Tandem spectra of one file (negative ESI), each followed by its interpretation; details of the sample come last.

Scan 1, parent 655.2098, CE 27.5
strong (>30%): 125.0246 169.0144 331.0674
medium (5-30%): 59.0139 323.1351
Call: Precursor ion composition C26H39O19-; no structure assigned.

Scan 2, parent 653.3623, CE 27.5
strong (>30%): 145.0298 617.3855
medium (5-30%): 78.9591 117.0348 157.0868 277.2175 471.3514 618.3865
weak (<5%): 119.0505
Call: C39H54ClO6-; most likely C39H54O6 as [M+Cl]-. No structure assigned. Estimated probability 0.97.
Ranked candidates for C39H54O6 [M+Cl]-: CC1CCC2(C(=O)O)CCC3(C)C(=CCC4C5(C)CC(O)C(OC(=O)C=Cc6ccc(O)cc6)C(C)(C)C5CCC43C)C2C1C 0.08; 3-O-E-p-coumaroyl alphitolic acid, C=C(C)C1CCC2(C(=O)O)CCC3(C)C(CCC4C5(C)CC(O)C(OC(=O)C=Cc6ccc(O)cc6)C(C)(C)C5CCC43C)C12 0.06; 2-O-E-p-coumaroyl alphitolic acid, C=C(C)C1CCC2(C(=O)O)CCC3(C)C(CCC4C5(C)CC(OC(=O)C=Cc6ccc(O)cc6)C(O)C(C)(C)C5CCC43C)C12 0.05; CC1CC(C(=O)O)C2CCC3(C)C(=CCC4C5(C)CC(O)C(OC(=O)C=Cc6ccc(O)cc6)C(C)(C)C5CCC43C)C2C1C 0.04; other 0.77

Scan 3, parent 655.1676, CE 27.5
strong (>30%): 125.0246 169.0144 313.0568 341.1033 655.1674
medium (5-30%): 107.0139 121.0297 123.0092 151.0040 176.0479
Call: The ion is C32H31O15-. Estimated probability 0.91.

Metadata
Source given for the study: Punica granatum
Instrument: Q Exactive
Title: Reference metabolome of Punica granatum, several tissues, redundant spectra removed
